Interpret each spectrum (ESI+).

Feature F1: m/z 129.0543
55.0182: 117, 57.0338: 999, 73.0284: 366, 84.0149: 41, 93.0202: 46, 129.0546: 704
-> Composition C6H9O3+; not identified further. Estimated probability 0.99. Retention 2.5 min.
Peak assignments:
  m/z 129.0546 C6H9O3+ precursor
  m/z 73.0284 C3H5O2+
  m/z 57.0338 C3H5O+
  m/z 55.0182 C3H3O+

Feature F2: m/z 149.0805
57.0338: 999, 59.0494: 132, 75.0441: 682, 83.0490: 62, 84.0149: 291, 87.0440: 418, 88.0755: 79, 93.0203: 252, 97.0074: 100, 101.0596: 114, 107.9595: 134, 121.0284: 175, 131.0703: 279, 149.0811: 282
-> Composition C6H13O4+; not identified further. Estimated probability 0.99. Retention 3.1 min.
Peak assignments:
  m/z 149.0811 C6H13O4+ precursor
  m/z 131.0703 C6H11O3+
  m/z 101.0596 C5H9O2+
  m/z 87.0440 C4H7O2+
  m/z 83.0490 C5H7O+
  m/z 75.0441 C3H7O2+
  m/z 59.0494 C3H7O+
  m/z 57.0338 C3H5O+

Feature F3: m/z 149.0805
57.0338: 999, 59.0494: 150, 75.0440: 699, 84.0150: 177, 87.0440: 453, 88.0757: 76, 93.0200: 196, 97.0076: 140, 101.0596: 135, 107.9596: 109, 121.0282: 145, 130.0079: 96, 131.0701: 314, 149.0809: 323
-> Composition C6H13O4+; not identified further. Estimated probability 0.99. Retention 3.0 min.
Peak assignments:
  m/z 149.0809 C6H13O4+ precursor
  m/z 131.0701 C6H11O3+
  m/z 101.0596 C5H9O2+
  m/z 87.0440 C4H7O2+
  m/z 75.0440 C3H7O2+
  m/z 59.0494 C3H7O+
  m/z 57.0338 C3H5O+

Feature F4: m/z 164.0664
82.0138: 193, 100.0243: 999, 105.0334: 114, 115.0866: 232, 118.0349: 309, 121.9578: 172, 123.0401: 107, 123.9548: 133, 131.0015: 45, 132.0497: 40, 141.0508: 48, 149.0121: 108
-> Unknown. Retention 3.1 min.

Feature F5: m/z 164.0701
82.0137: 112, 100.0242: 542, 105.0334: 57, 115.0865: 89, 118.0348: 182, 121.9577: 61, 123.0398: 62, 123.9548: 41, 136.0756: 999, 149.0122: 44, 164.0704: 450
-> Composition C9H10NO2+; not identified further. Another ion of the same compound would help confirm this. Estimated probability 0.98. Retention 3.4 min.
Peak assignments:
  m/z 164.0704 C9H10NO2+ precursor
  m/z 136.0756 C8H10NO+
  m/z 105.0334 C7H5O+

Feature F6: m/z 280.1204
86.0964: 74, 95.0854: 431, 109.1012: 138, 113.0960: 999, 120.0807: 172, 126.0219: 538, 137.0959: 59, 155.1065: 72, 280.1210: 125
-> Likely formula C11H21NO5S ([M+H]+, ion C11H22NO5S+). Estimated probability 0.77. Retention 3.3 min.
Peak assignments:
  m/z 280.1210 C11H22NO5S+ precursor
  m/z 155.1065 C9H15O2+
  m/z 137.0959 C9H13O+
  m/z 126.0219 C2H8NO3S+
  m/z 120.0807 C8H10N+
  m/z 113.0960 C7H13O+
  m/z 109.1012 C8H13+
  m/z 95.0854 C7H11+
  m/z 86.0964 C5H12N+
Possible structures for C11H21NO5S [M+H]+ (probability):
  8% CCCCCCC(=O)CC(=O)NCCS(=O)(=O)O (in silico)
  3% CC(=O)CCCCCCC(=O)NCCS(=O)(=O)O (in silico)
  89% none of these

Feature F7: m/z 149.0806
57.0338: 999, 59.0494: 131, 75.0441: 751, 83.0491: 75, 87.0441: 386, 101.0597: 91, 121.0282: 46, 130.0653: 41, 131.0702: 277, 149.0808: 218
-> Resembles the [M+H]+ spectrum of Ethylene glycol diglycidyl ether (C(COCC1CO1)OCC1CO1, m/z 175.0965); the precursor differs by -C2H2. (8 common, 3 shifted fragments) So [M+H]+ of C6H12O4. The scaffold is a hypothesis. Retention 2.4 min.
Peak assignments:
  m/z 149.0808 C6H13O4+ precursor
  m/z 131.0702 C6H11O3+
  m/z 101.0597 C5H9O2+
  m/z 87.0441 C4H7O2+
  m/z 83.0491 C5H7O+
  m/z 75.0441 C3H7O2+
  m/z 59.0494 C3H7O+
  m/z 57.0338 C3H5O+

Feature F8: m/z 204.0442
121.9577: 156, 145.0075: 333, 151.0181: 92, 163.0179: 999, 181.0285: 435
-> Composition C14H6NO+; not identified further. Possibly formed in the source. Estimated probability 0.91. Retention 3.3 min.

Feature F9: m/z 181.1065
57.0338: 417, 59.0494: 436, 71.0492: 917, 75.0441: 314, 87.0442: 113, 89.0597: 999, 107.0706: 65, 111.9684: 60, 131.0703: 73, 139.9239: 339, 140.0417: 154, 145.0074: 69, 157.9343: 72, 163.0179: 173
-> Composition C7H17O5+; not identified further. Estimated probability 1.00. Retention 2.0 min.
Peak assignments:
  m/z 131.0703 C6H11O3+
  m/z 107.0706 C4H11O3+
  m/z 89.0597 C4H9O2+
  m/z 87.0442 C4H7O2+
  m/z 75.0441 C3H7O2+
  m/z 71.0492 C4H7O+
  m/z 59.0494 C3H7O+
  m/z 57.0338 C3H5O+

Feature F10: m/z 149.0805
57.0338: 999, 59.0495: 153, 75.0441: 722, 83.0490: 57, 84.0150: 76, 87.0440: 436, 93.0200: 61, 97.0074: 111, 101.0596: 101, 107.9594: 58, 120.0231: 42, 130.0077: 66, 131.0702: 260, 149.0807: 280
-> Composition C6H13O4+; not identified further. Estimated probability 0.99. Retention 2.7 min.
Peak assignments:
  m/z 149.0807 C6H13O4+ precursor
  m/z 131.0702 C6H11O3+
  m/z 101.0596 C5H9O2+
  m/z 87.0440 C4H7O2+
  m/z 83.0490 C5H7O+
  m/z 75.0441 C3H7O2+
  m/z 59.0495 C3H7O+
  m/z 57.0338 C3H5O+

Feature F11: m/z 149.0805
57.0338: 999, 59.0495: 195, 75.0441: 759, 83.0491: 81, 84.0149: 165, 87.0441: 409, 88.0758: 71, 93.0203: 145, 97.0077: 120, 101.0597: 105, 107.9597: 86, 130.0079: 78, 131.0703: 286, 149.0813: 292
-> Composition C6H13O4+; not identified further. Estimated probability 0.99. Retention 2.9 min.
Peak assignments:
  m/z 149.0813 C6H13O4+ precursor
  m/z 131.0703 C6H11O3+
  m/z 101.0597 C5H9O2+
  m/z 87.0441 C4H7O2+
  m/z 83.0491 C5H7O+
  m/z 75.0441 C3H7O2+
  m/z 59.0495 C3H7O+
  m/z 57.0338 C3H5O+

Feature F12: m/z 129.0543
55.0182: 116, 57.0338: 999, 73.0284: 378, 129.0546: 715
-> Composition C6H9O3+; not identified further. Estimated probability 0.99. Retention 2.4 min.
Peak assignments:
  m/z 129.0546 C6H9O3+ precursor
  m/z 73.0284 C3H5O2+
  m/z 57.0338 C3H5O+
  m/z 55.0182 C3H3O+

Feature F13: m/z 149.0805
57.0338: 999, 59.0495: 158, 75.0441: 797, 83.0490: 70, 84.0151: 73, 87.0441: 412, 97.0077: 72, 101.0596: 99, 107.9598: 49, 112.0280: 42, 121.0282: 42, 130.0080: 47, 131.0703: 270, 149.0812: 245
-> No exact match. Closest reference: Ethylene glycol diglycidyl ether, C(COCC1CO1)OCC1CO1 ([M+H]+ 175.0965), shifted by -26.0157 (-C2H2). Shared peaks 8, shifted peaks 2. Formula C6H12O4, [M+H]+. Treat the relationship as a lead only. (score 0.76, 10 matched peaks). Retention 2.6 min.
Peak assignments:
  m/z 149.0812 C6H13O4+ precursor
  m/z 131.0703 C6H11O3+
  m/z 101.0596 C5H9O2+
  m/z 87.0441 C4H7O2+
  m/z 83.0490 C5H7O+
  m/z 75.0441 C3H7O2+
  m/z 59.0495 C3H7O+
  m/z 57.0338 C3H5O+

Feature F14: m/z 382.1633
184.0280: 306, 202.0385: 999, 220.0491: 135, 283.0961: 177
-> Unknown. Retention 2.3 min.

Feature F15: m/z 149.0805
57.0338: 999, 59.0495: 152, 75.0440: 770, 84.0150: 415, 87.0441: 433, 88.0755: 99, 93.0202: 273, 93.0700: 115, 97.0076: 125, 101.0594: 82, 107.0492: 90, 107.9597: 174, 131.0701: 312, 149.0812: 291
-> Composition C6H13O4+; not identified further. Estimated probability 0.99. Retention 3.4 min.
Peak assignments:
  m/z 149.0812 C6H13O4+ precursor
  m/z 131.0701 C6H11O3+
  m/z 101.0594 C5H9O2+
  m/z 87.0441 C4H7O2+
  m/z 75.0440 C3H7O2+
  m/z 59.0495 C3H7O+
  m/z 57.0338 C3H5O+

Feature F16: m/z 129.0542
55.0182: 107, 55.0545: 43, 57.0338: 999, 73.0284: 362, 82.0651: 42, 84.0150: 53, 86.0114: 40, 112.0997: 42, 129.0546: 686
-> Composition C6H9O3+; not identified further. Estimated probability 0.99. Retention 2.3 min.
Peak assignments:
  m/z 129.0546 C6H9O3+ precursor
  m/z 73.0284 C3H5O2+
  m/z 57.0338 C3H5O+
  m/z 55.0545 C4H7+
  m/z 55.0182 C3H3O+

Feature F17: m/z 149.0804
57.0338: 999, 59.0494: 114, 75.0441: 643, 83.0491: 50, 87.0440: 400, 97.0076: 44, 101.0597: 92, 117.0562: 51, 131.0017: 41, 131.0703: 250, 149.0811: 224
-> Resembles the [M+H]+ spectrum of Ethylene glycol diglycidyl ether (C(COCC1CO1)OCC1CO1, m/z 175.0965); the precursor differs by -C2H2. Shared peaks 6, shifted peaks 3. That gives C6H12O4 ([M+H]+). The link is tentative. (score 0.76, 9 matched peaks). Retention 2.3 min.
Peak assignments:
  m/z 149.0811 C6H13O4+ precursor
  m/z 131.0703 C6H11O3+
  m/z 101.0597 C5H9O2+
  m/z 87.0440 C4H7O2+
  m/z 83.0491 C5H7O+
  m/z 75.0441 C3H7O2+
  m/z 59.0494 C3H7O+
  m/z 57.0338 C3H5O+

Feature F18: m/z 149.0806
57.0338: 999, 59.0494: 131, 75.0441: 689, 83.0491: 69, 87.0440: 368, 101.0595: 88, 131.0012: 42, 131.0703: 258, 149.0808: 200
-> Level 3: related to the [M+H]+ ion of Ethylene glycol diglycidyl ether, C(COCC1CO1)OCC1CO1, with -C2H2 (-26.0157 Da). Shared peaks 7, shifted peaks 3. Ion C6H13O4+, neutral C6H12O4. Probably C2H2 fewer; the site is not known. The formula is firmer than the structure. Retention 2.1 min.
Peak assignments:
  m/z 149.0808 C6H13O4+ precursor
  m/z 131.0703 C6H11O3+
  m/z 101.0595 C5H9O2+
  m/z 87.0440 C4H7O2+
  m/z 83.0491 C5H7O+
  m/z 75.0441 C3H7O2+
  m/z 59.0494 C3H7O+
  m/z 57.0338 C3H5O+

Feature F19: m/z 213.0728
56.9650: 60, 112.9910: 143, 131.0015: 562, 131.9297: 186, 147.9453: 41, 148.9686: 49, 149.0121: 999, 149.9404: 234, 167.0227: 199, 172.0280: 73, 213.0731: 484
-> Unknown. Retention 2.6 min.

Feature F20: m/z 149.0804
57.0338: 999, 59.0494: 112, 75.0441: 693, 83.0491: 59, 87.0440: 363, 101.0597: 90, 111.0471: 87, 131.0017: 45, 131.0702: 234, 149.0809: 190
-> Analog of Ethylene glycol diglycidyl ether (C(COCC1CO1)OCC1CO1); mass difference -26.0157, -C2H2. 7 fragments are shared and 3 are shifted. Formula C6H12O4, [M+H]+. The scaffold is a hypothesis. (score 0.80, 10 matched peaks). Retention 1.9 min.
Peak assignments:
  m/z 149.0809 C6H13O4+ precursor
  m/z 131.0702 C6H11O3+
  m/z 101.0597 C5H9O2+
  m/z 87.0440 C4H7O2+
  m/z 83.0491 C5H7O+
  m/z 75.0441 C3H7O2+
  m/z 59.0494 C3H7O+
  m/z 57.0338 C3H5O+

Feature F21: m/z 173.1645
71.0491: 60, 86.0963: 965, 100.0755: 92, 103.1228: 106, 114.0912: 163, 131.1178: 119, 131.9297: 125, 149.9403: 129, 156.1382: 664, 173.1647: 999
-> Likely formula C9H20N2O ([M+H]+, ion C9H21N2O+). Likely class: Carboximidic acids and derivatives. Estimated probability 0.96. Retention 2.2 min.
Peak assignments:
  m/z 173.1647 C9H21N2O+ precursor
  m/z 156.1382 C9H18NO+
  m/z 131.1178 C6H15N2O+
  m/z 114.0912 C6H12NO+
  m/z 103.1228 C5H15N2+
  m/z 100.0755 C5H10NO+
  m/z 86.0963 C5H12N+
  m/z 71.0491 C4H7O+
Possible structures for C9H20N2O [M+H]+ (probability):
  11% N-(5-aminopentyl)butanamide, CCCC(=O)NCCCCCN (in silico)
  5% N-(5-aminopentyl)-2-methylpropanamide, CC(C)C(=O)NCCCCCN
  84% none of these

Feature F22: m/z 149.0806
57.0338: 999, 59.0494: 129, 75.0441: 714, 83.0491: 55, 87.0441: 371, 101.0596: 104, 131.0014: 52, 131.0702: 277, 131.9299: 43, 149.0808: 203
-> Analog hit: Ethylene glycol diglycidyl ether | C(COCC1CO1)OCC1CO1 | [M+H]+ | delta -26.0157 | -C2H2. (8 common, 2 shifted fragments) So [M+H]+ of C6H12O4. The link is tentative. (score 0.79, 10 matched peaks). Retention 2.0 min.
Peak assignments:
  m/z 149.0808 C6H13O4+ precursor
  m/z 131.0702 C6H11O3+
  m/z 101.0596 C5H9O2+
  m/z 87.0441 C4H7O2+
  m/z 83.0491 C5H7O+
  m/z 75.0441 C3H7O2+
  m/z 59.0494 C3H7O+
  m/z 57.0338 C3H5O+

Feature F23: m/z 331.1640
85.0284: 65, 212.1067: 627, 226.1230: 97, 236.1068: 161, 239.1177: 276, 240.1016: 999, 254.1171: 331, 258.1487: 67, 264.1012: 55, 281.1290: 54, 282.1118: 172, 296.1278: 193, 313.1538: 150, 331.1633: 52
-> Composition C18H23N2O4+; not identified further. Estimated probability 0.98. Retention 3.2 min.
Peak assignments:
  m/z 331.1633 C18H23N2O4+ precursor
  m/z 313.1538 C18H21N2O3+
  m/z 296.1278 C18H18NO3+
  m/z 282.1118 C17H16NO3+
  m/z 281.1290 C17H17N2O2+
  m/z 264.1012 C17H14NO2+
  m/z 258.1487 C16H20NO2+
  m/z 254.1171 C16H16NO2+
  m/z 240.1016 C15H14NO2+
  m/z 239.1177 C15H15N2O+
  m/z 236.1068 C16H14NO+
  m/z 226.1230 C15H16NO+
  m/z 212.1067 C14H14NO+
  m/z 85.0284 C4H5O2+

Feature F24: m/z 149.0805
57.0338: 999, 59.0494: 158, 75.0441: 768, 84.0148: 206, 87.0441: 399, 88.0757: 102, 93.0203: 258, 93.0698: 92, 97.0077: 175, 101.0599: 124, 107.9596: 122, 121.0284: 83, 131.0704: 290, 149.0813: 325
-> Composition C6H13O4+; not identified further. Estimated probability 0.99. Retention 3.2 min.
Peak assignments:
  m/z 149.0813 C6H13O4+ precursor
  m/z 131.0704 C6H11O3+
  m/z 101.0599 C5H9O2+
  m/z 87.0441 C4H7O2+
  m/z 75.0441 C3H7O2+
  m/z 59.0494 C3H7O+
  m/z 57.0338 C3H5O+

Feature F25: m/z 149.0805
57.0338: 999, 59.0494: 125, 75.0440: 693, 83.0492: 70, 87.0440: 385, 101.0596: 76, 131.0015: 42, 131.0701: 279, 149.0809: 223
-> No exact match. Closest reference: Ethylene glycol diglycidyl ether, C(COCC1CO1)OCC1CO1 ([M+H]+ 175.0965), shifted by -26.0157 (-C2H2). 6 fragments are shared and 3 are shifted. Formula C6H12O4, [M+H]+. Treat the relationship as a lead only. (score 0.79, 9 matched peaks). Retention 2.2 min.
Peak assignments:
  m/z 149.0809 C6H13O4+ precursor
  m/z 131.0701 C6H11O3+
  m/z 101.0596 C5H9O2+
  m/z 87.0440 C4H7O2+
  m/z 83.0492 C5H7O+
  m/z 75.0440 C3H7O2+
  m/z 59.0494 C3H7O+
  m/z 57.0338 C3H5O+

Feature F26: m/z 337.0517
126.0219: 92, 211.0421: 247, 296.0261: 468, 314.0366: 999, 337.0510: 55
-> Unknown. Retention 3.2 min.

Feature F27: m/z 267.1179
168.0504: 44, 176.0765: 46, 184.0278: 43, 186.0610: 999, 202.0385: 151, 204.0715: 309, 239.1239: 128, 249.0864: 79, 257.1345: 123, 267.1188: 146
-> No annotation. Retention 2.3 min.

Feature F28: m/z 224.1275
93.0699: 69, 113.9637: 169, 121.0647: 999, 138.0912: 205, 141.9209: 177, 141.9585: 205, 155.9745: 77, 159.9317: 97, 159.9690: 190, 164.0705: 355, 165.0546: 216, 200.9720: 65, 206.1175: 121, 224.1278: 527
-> Composition C12H18NO3+; not identified further. Estimated probability 0.99. Retention 3.1 min.
Peak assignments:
  m/z 224.1278 C12H18NO3+ precursor
  m/z 206.1175 C12H16NO2+
  m/z 165.0546 C9H9O3+
  m/z 164.0705 C9H10NO2+
  m/z 138.0912 C8H12NO+
  m/z 121.0647 C8H9O+
  m/z 93.0699 C7H9+

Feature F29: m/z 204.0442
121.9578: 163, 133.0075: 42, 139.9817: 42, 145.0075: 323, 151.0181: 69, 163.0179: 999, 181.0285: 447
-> Composition C14H6NO+; not identified further. Possibly formed in the source. Estimated probability 0.97. Retention 3.3 min.

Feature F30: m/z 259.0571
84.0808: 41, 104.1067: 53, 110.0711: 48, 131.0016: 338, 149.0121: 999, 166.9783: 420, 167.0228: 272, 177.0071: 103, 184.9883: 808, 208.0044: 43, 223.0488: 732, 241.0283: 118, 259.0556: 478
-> No annotation. Retention 2.2 min.

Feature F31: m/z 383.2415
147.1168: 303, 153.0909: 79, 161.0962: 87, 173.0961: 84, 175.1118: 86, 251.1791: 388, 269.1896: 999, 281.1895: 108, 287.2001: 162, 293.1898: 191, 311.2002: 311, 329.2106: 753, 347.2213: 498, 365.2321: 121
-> Composition C21H35O6+; not identified further. Estimated probability 0.98. Retention 3.5 min.
Peak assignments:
  m/z 365.2321 C21H33O5+
  m/z 347.2213 C21H31O4+
  m/z 329.2106 C21H29O3+
  m/z 311.2002 C21H27O2+
  m/z 293.1898 C21H25O+
  m/z 287.2001 C19H27O2+
  m/z 281.1895 C20H25O+
  m/z 269.1896 C19H25O+
  m/z 251.1791 C19H23+
  m/z 175.1118 C12H15O+
  m/z 173.0961 C12H13O+
  m/z 161.0962 C11H13O+
  m/z 153.0909 C9H13O2+
  m/z 147.1168 C11H15+

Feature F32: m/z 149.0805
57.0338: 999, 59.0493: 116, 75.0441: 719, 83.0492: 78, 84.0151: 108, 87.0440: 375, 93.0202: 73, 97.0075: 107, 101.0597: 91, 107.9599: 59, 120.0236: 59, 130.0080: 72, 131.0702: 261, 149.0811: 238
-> Composition C6H13O4+; not identified further. Estimated probability 0.99. Retention 2.8 min.
Peak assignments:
  m/z 149.0811 C6H13O4+ precursor
  m/z 131.0702 C6H11O3+
  m/z 101.0597 C5H9O2+
  m/z 87.0440 C4H7O2+
  m/z 83.0492 C5H7O+
  m/z 75.0441 C3H7O2+
  m/z 59.0493 C3H7O+
  m/z 57.0338 C3H5O+

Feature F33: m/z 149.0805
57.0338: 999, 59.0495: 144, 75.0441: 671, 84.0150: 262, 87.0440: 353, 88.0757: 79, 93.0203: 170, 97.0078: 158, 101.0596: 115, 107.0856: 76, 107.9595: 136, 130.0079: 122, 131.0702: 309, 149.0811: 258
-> Composition C6H13O4+; not identified further. Estimated probability 0.99. Retention 3.3 min.
Peak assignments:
  m/z 149.0811 C6H13O4+ precursor
  m/z 131.0702 C6H11O3+
  m/z 101.0596 C5H9O2+
  m/z 87.0440 C4H7O2+
  m/z 75.0441 C3H7O2+
  m/z 59.0495 C3H7O+
  m/z 57.0338 C3H5O+

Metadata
Sample origin: Panthera leo
Instrument: Q Exactive
Preparation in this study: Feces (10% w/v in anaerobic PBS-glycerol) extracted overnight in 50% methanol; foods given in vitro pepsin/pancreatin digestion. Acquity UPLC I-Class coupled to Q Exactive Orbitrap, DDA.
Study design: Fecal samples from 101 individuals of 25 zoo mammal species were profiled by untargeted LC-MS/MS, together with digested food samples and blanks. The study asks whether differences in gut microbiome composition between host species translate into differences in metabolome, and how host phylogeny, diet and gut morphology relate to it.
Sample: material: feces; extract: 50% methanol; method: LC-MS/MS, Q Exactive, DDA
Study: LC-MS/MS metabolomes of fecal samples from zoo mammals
